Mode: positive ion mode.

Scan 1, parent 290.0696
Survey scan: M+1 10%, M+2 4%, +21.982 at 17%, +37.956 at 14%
85.029 <100> "C4H5O2+" / 244.064 <63> "C10H14NO4S+ (loss of CH2O2)" / 290.070 <52> "C11H16NO6S+ precursor" / 272.059 <50> "C11H14NO5S+ (loss of H2O)" / 198.076 <43> "C9H12NO4+ (loss of C2H4O2S)" / 226.053 <30> "C10H12NO3S+ (loss of CH2O2 + H2O)" / 216.032 <28> "C8H10NO4S+ (loss of C3H6O2)" / 186.076 <19> "C8H12NO4+ (loss of C3H4O2S)"
180.066 <16> "C9H10NO3+ (loss of C2H6O3S)" / 172.061 <15> "C7H10NO4+ (loss of C4H6O2S)"
Best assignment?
The ion is C11H16NO6S+. Estimated probability 0.98. Retention 1.8 min. CE 30.

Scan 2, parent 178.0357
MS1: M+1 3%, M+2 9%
114.037 <100> "C5H8NS+ (loss of CH4OS)" / 119.053 <14> "C5H11OS+ (loss of CHNS)" / 55.055 <14> "C4H7+ (loss of C2H5NOS2)" / 71.990 <12> "C2H2NS+ (loss of C4H10OS)" / 178.035 <4> "C6H12NOS2+ precursor"
Annotation?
[M+H]+ of C6H11NOS2: sulforaphane, C[S+]([O-])CCCCN=C=S, or an isomer much like it. Estimated probability 0.96. Retention 1.8 min. CE 30.
Structure candidates for C6H11NOS2 [M+H]+, most likely first: sulforaphane, C[S+]([O-])CCCCN=C=S, p=46%; not listed, p=54%

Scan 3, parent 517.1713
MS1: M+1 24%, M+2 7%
201.055 <100> "C12H9O3+" / 355.118 <83> "C20H19O6+ (loss of C6H10O5)" / 177.055 <44> "C10H9O3+" / 517.171 <32> "C26H29O11+ precursor" / 137.060 <18> "C8H9O2+" / 305.080 <14> / 337.108 <14> "C20H17O5+ (loss of C6H12O6)" / 325.108 <14> "C19H17O5+ (loss of C7H12O6)"
175.039 <11> "C10H7O3+" / 147.044 <8> "C9H7O2+"
Best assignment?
The ion is C26H29O11+. Estimated probability 1.00. Retention 1.8 min. CE 30.

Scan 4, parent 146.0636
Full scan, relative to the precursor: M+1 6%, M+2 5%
146.063 <100> "C6H12NOS+ precursor" / 55.055 <81> "C4H7+ (loss of C2H5NOS)" / 61.011 <77> "C2H5S+ (loss of C4H7NO)" / 101.042 <52> "C5H9S+ (loss of CH3NO)" / 82.065 <51> "C5H8N+ (loss of CH4OS)" / 98.061 <49> "C5H8NO+ (loss of CH4S)" / 87.026 <48> "C4H7S+ (loss of C2H5NO)" / 65.006 <15> "CH5OS+ (loss of C5H7N)"
81.034 <12> "C5H5O+ (loss of CH7NS)" / 75.027 <11> "C3H7S+ (loss of C3H5NO)"
What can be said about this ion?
The ion is C6H12NOS+. Estimated probability 1.00. Retention 1.8 min. CE 30.

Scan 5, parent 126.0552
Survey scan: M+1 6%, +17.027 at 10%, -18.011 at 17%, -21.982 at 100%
126.055 <100> "C6H8NO2+ precursor" / 108.044 <25> "C6H6NO+ (loss of H2O)" / 55.063 <2> / 77.107 <2>
Identity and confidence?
The ion is C6H8NO2+. Estimated probability 0.98. Retention 1.8 min. CE 30.

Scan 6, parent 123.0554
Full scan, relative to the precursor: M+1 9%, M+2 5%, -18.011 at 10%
123.055 <100> "C6H7N2O+ precursor" / 80.050 <11> "C5H6N+ (loss of HNCO)" / 105.037 <4> / 62.990 <3> / 96.044 <2> "C5H6NO+ (loss of HCN)" / 110.856 <1> / 113.922 <1>
Annotation?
Nicotinamide, NC(=O)c1cccnc1; C6H6N2O, [M+H]+. No standard was run. Likely class: Pyridines and derivatives. Estimated probability 0.92. Retention 1.8 min. CE 30.
Structure candidates for C6H6N2O [M+H]+, most likely first: Nicotinamide, NC(=O)c1cccnc1, p=92%; not listed, p=8%

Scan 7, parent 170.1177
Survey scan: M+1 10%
97.101 <100> "C7H13+ (loss of C2H3NO2)" / 125.096 <98> "C8H13O+ (loss of CH3NO)" / 170.117 <82> "C9H16NO2+ precursor" / 107.086 <80> "C8H11+ (loss of CH5NO2)" / 83.086 <61> "C6H11+ (loss of C3H5NO2)" / 135.081 <46> "C9H11O+ (loss of H2O + NH3)" / 142.123 <44> "C8H16NO+ (loss of CO)" / 124.112 <43> "C8H14N+ (loss of CH2O2)"
55.055 <33> "C4H7+ (loss of C5H9NO2)" / 79.054 <27> "C6H7+ (loss of C3H9NO2)"
Annotation?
The ion is C9H16NO2+. Estimated probability 1.00. Retention 1.8 min. CE 30.

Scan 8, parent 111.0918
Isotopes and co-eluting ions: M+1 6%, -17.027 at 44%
111.092 <100> "C6H11N2+ precursor" / 70.065 <10> "C4H8N+ (loss of C2H3N)" / 96.068 <3> / 83.060 <2> "C4H7N2+ (loss of C2H4)" / 84.081 <1> "C5H10N+ (loss of HCN)" / 55.031 <1> / 93.045 <1>
Which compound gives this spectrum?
The ion is C6H11N2+. Estimated probability 1.00. Retention 1.8 min. CE 30.

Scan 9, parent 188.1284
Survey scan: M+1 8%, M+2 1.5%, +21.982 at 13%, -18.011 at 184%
170.118 <100> "C9H16NO2+ (loss of H2O)" / 125.096 <32> "C8H13O+ (loss of CH5NO2)" / 107.086 <22> "C8H11+ (loss of CH7NO3)" / 135.081 <20> "C9H11O+ (loss of 2 H2O + NH3)" / 153.091 <19> "C9H13O2+ (loss of H2O + NH3)" / 97.101 <19> "C7H13+ (loss of C2H5NO3)" / 142.123 <18> "C8H16NO+ (loss of CH2O2)" / 170.082 <17>
124.112 <16> "C8H14N+ (loss of CH2O2 + H2O)" / 83.086 <9> "C6H11+ (loss of C3H7NO3)"
Best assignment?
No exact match. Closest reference: Azelaic acid, O=C(O)CCCCCCCC(=O)O ([M+H]+ 189.1121), shifted by -0.9840 (+HN -O). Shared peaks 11, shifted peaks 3. Ion C9H18NO3+, neutral C9H17NO3. The formula is firmer than the structure. Retention 1.8 min. CE 30.

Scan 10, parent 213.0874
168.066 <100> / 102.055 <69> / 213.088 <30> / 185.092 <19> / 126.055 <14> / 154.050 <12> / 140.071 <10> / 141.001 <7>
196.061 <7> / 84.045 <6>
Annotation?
No confident match or formula. Retention 1.8 min. CE 30.

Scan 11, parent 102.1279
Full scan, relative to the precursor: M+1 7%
102.128 <100> "C6H16N+ precursor" / 74.097 <18> "C4H12N+ (loss of C2H4)" / 58.065 <7> "C3H8N+ (loss of C3H8)" / 60.045 <4> / 72.081 <3> "C4H10N+ (loss of C2H6)" / 59.991 <1> / 56.050 <1>
What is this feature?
Ion C6H16N+, likely [M+H]+ of C6H15N; structure open. Estimated probability 0.91. Retention 1.8 min. CE 30.
Structure candidates for C6H15N [M+H]+, most likely first: Triethylamine, CCN(CC)CC, p=45%; not listed, p=55%

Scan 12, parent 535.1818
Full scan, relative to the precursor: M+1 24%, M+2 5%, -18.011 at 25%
177.055 <100> "C10H9O3+" / 145.029 <13> "C9H5O2+" / 339.108 <7> "C16H19O8+ (loss of C10H12O4)" / 201.055 <5> "C12H9O3+"
Best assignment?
The ion is C26H31O12+. Estimated probability 0.99. Retention 1.8 min. CE 30.

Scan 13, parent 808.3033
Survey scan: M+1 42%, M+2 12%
177.055 <100> "C10H9O3+" / 535.181 <17> "C26H31O12+" / 355.118 <12> "C20H19O6+" / 201.055 <11> "C12H9O3+" / 325.107 <10> "C19H17O5+" / 487.160 <9> "C25H27O10+" / 145.029 <8> "C9H5O2+" / 339.108 <7> "C16H19O8+"
517.171 <6> "C26H29O11+" / 137.060 <5> "C8H9O2+"
Best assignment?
Ion C38H50NO18+, likely [M+NH4]+ of C38H46O18; structure open. Estimated probability 0.96. Retention 1.8 min. CE 30.

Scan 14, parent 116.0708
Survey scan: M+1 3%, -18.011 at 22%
70.065 <100> "C4H8N+ (loss of CH2O2)" / 116.071 <77> "C5H10NO2+ precursor" / 98.060 <24> "C5H8NO+ (loss of H2O)" / 74.060 <8> "C3H8NO+ (loss of C2H2O)" / 74.097 <5> / 71.049 <5> "C4H7O+ (loss of CH3NO)"
Annotation?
Ion C5H10NO2+, likely [M+H]+ of C5H9NO2; structure open. Estimated probability 0.96. Retention 1.8 min. CE 30.
Structure candidates for C5H9NO2 [M+H]+, most likely first: Proline, O=C(O)C1CCCN1, p=34%; 4-aminopent-4-enoic acid, C=C(N)CCC(=O)O, p=6%; 3-hydroxypiperidin-2-one, O=C1NCCCC1O, p=4%; not listed, p=56%

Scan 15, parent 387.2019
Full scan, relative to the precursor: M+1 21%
387.202 <100> "C19H31O8+ precursor" / 151.076 <88> "C9H11O2+" / 207.138 <88> "C13H19O2+ (loss of C6H12O6)" / 163.112 <56> "C11H15O+" / 85.028 <55> "C4H5O2+" / 181.122 <42> "C11H17O2+" / 145.050 <39> "C6H9O4+" / 123.080 <22> "C8H11O+"
189.128 <21> "C13H17O+ (loss of C6H14O7)" / 127.039 <20> "C6H7O3+"
Annotation?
The ion is C19H31O8+. Estimated probability 0.98. Retention 1.8 min. CE 30.

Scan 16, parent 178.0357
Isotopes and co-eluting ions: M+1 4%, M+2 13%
114.037 <100> "C5H8NS+ (piece *CCCCN=C=S)" / 55.055 <15> "C4H7+ (loss of C2H5NOS2)" / 119.053 <14> "C5H11OS+ (piece *CCCCS(C)=O)" / 71.990 <13> "C2H2NS+ (loss of C4H10OS)" / 178.036 <5> "C6H12NOS2+ precursor"
Best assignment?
[M+H]+, C6H11NOS2, C(CCCN=C=S)S(C)=O, sulforaphane [level 2] Isomers are not excluded. Retention 1.8 min. CE 30.

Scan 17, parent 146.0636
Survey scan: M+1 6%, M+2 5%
146.063 <100> "C6H12NOS+ precursor" / 55.055 <66> "C4H7+ (loss of C2H5NOS)" / 61.011 <63> "C2H5S+ (loss of C4H7NO)" / 101.042 <54> "C5H9S+ (loss of CH3NO)" / 82.065 <51> "C5H8N+ (loss of CH4OS)" / 87.026 <39> "C4H7S+ (loss of C2H5NO)" / 98.060 <26> "C5H8NO+ (loss of CH4S)" / 65.006 <26> "CH5OS+ (loss of C5H7N)"
129.037 <20> "C6H9OS+ (loss of NH3)" / 75.027 <16> "C3H7S+ (loss of C3H5NO)"
What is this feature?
The ion is C6H12NOS+. Estimated probability 1.00. Retention 1.8 min. CE 30.

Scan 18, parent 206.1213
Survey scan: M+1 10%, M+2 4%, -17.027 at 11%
189.095 <100> "C9H17O2S+ (loss of NH3)" / 97.101 <16> "C7H13+ (loss of C2H7NO2S)" / 206.121 <11> "C9H20NO2S+ precursor" / 125.096 <11> "C8H13O+ (loss of CH7NOS)" / 161.100 <6> "C8H17OS+ (loss of CH3NO)" / 55.055 <6> "C4H7+ (loss of C5H13NO2S)" / 123.081 <4> "C8H11O+ (loss of CH9NOS)" / 95.086 <4> "C7H11+ (loss of C2H9NO2S)"
Best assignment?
The ion is C9H20NO2S+. Estimated probability 0.99. Retention 1.8 min. CE 30.

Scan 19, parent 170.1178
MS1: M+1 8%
97.101 <100> "C7H13+ (loss of C2H3NO2)" / 125.096 <99> "C8H13O+ (loss of CH3NO)" / 107.086 <87> "C8H11+ (loss of CH5NO2)" / 170.118 <85> "C9H16NO2+ precursor" / 83.086 <67> "C6H11+ (loss of C3H5NO2)" / 135.081 <45> "C9H11O+ (loss of H2O + NH3)" / 124.112 <40> "C8H14N+ (loss of CH2O2)" / 142.123 <40> "C8H16NO+ (loss of CO)"
55.055 <37> "C4H7+ (loss of C5H9NO2)" / 79.054 <27> "C6H7+ (loss of C3H9NO2)"
Annotation?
The ion is C9H16NO2+. Estimated probability 1.00. Retention 1.8 min. CE 30.

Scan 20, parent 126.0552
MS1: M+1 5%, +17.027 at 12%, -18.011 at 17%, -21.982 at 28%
126.055 <100> "C6H8NO2+ precursor" / 108.045 <28> "C6H6NO+ (loss of H2O)" / 100.027 <3> / 94.914 <2> / 59.897 <2>
Best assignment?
The ion is C6H8NO2+. Estimated probability 0.98. Retention 1.8 min. CE 30.

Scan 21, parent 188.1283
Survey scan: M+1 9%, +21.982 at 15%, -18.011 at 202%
170.118 <100> "C9H16NO2+ (loss of H2O)" / 125.096 <28> "C8H13O+ (loss of CH5NO2)" / 107.086 <21> "C8H11+ (loss of CH7NO3)" / 142.123 <19> "C8H16NO+ (loss of CH2O2)" / 97.101 <18> "C7H13+ (loss of C2H5NO3)" / 135.081 <17> "C9H11O+ (loss of 2 H2O + NH3)" / 153.091 <17> "C9H13O2+ (loss of H2O + NH3)" / 124.112 <14> "C8H14N+ (loss of CH2O2 + H2O)"
83.086 <8> "C6H11+ (loss of C3H7NO3)" / 84.081 <6> "C5H10N+ (loss of C4H8O3)"
What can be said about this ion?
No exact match. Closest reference: Azelaic acid, O=C(O)CCCCCCCC(=O)O ([M+H]+ 189.1121), shifted by -0.9840 (+HN -O). 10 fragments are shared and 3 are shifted. So [M+H]+ of C9H17NO3. The link is tentative. Retention 1.8 min. CE 30.

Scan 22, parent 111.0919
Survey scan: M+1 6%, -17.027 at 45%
111.092 <100> "C6H11N2+ precursor" / 70.065 <10> "C4H8N+ (loss of C2H3N)" / 96.068 <5> / 83.061 <2> "C4H7N2+ (loss of C2H4)" / 68.050 <2> "C4H6N+ (loss of C2H5N)" / 93.973 <1>
Identity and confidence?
The ion is C6H11N2+. Estimated probability 0.99. Retention 1.8 min. CE 30.

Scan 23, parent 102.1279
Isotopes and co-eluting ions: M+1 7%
102.128 <100> "C6H16N+ precursor" / 74.097 <17> "C4H12N+ (loss of C2H4)" / 58.065 <8> "C3H8N+ (loss of C3H8)" / 72.081 <3> "C4H10N+ (loss of C2H6)" / 60.045 <3> / 56.050 <1> / 85.028 <1>
Identity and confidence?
Ion C6H16N+, likely [M+H]+ of C6H15N; structure open. Estimated probability 0.91. Retention 1.9 min. CE 30.
Structure candidates for C6H15N [M+H]+, most likely first: Triethylamine, CCN(CC)CC, p=45%; not listed, p=55%

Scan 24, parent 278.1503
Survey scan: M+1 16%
278.150 <100> "C14H20N3O3+ precursor" / 164.071 <98> "C9H10NO2+ (loss of C5H10N2O)" / 70.065 <52> "C4H8N+" / 141.102 <47> "C7H13N2O+ (loss of C7H7NO2)" / 176.071 <35> "C10H10NO2+ (loss of C4H10N2O)" / 260.140 <31> "C14H18N3O2+ (loss of H2O)" / 129.102 <30> "C6H13N2O+ (loss of C8H7NO2)" / 235.108 <21> "C12H15N2O3+ (loss of C2H5N)"
247.110 <16> / 127.086 <9> "C6H11N2O+ (loss of C8H9NO2)"
Which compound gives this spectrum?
Ion C14H20N3O3+, likely [M+H]+ of C14H19N3O3; structure open. Estimated probability 0.92. Retention 1.9 min. CE 30.

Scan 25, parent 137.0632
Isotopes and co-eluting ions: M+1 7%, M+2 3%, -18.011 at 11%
73.065 <100> "C4H9O+ (loss of CH4OS)" / 55.055 <96> "C4H7+ (loss of CH6O2S)" / 137.060 <82> / 119.053 <11> "C5H11OS+ (loss of H2O)" / 94.066 <10> / 122.036 <10>
What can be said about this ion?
Ion C5H13O2S+, likely [M+H]+ of C5H12O2S; structure open. Estimated probability 0.99. Retention 1.9 min. CE 30.

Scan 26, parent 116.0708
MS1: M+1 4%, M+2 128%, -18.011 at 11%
116.071 <100> "C5H10NO2+ precursor" / 70.065 <91> "C4H8N+ (loss of CH2O2)" / 74.024 <36> "C2H4NO2+ (loss of C3H6)" / 98.060 <30> "C5H8NO+ (loss of H2O)" / 80.050 <11> "C5H6N+ (loss of 2 H2O)" / 74.060 <10> "C3H8NO+ (loss of C2H2O)" / 72.044 <6> "C3H6NO+ (loss of C2H4O)" / 56.050 <4> "C3H6N+ (loss of C2H4O2)"
74.096 <4>
Best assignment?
Ion C5H10NO2+, likely [M+H]+ of C5H9NO2; structure open. Estimated probability 0.88. Retention 1.9 min. CE 30.

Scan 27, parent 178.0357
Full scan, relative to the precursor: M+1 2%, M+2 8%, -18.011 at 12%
114.037 <100> "C5H8NS+ (piece *CCCCN=C=S)" / 119.053 <13> "C5H11OS+ (piece *CCCCS(C)=O)" / 55.055 <13> "C4H7+ (loss of C2H5NOS2)" / 71.990 <13> "C2H2NS+ (loss of C4H10OS)"
Which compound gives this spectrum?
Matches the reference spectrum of sulforaphane. Formula C6H11NOS2, ion [M+H]+, structure N(=C=S)CCCCS(C)=O. Retention 1.9 min. CE 30.

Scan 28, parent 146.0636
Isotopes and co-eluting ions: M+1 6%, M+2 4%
146.063 <100> "C6H12NOS+ precursor" / 55.055 <66> "C4H7+ (loss of C2H5NOS)" / 82.065 <62> "C5H8N+ (loss of CH4OS)" / 87.026 <53> "C4H7S+ (loss of C2H5NO)" / 61.011 <52> "C2H5S+ (loss of C4H7NO)" / 101.042 <51> "C5H9S+ (loss of CH3NO)" / 98.060 <44> "C5H8NO+ (loss of CH4S)" / 65.006 <22> "CH5OS+ (loss of C5H7N)"
122.970 <13> / 81.034 <13> "C5H5O+ (loss of CH7NS)"
Which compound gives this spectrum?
The ion is C6H12NOS+. Likely class: Sulfoxides. Estimated probability 1.00. Retention 1.9 min. CE 30.

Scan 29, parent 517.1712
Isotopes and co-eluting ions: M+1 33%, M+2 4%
201.055 <100> "C12H9O3+" / 355.118 <82> "C20H19O6+ (loss of C6H10O5)" / 517.171 <24> "C26H29O11+ precursor" / 137.060 <21> "C8H9O2+" / 177.055 <20> "C10H9O3+" / 337.107 <15> "C20H17O5+ (loss of C6H12O6)" / 305.081 <14> "C19H13O4+" / 325.105 <11>
175.039 <10> "C10H7O3+" / 214.178 <8>
Which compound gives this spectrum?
The ion is C26H29O11+. Estimated probability 1.00. Retention 1.9 min. CE 30.

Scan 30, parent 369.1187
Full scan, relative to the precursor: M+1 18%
207.065 <100> "C11H11O4+ (loss of C6H10O5)" / 97.029 <95> "C5H5O2+" / 175.039 <32> "C10H7O3+ (loss of C7H14O6)" / 127.039 <16> "C6H7O3+" / 85.029 <13> "C4H5O2+" / 69.034 <12> "C4H5O+" / 369.120 <9> "C17H21O9+ precursor" / 147.044 <7> "C9H7O2+"
81.034 <6> "C5H5O+" / 119.049 <5> "C8H7O+"
What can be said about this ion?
The ion is C17H21O9+. Likely class: Cinnamic acids and derivatives. Estimated probability 1.00. Retention 1.9 min. CE 30.

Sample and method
Species: Arabidopsis thaliana
Instrument: Thermo Q Exactive HF hybrid Orbitrap
Material: plant tissue
Method: HILIC amide, positive mode
Study: Arabidopsis Nit1 knockout metabolomics
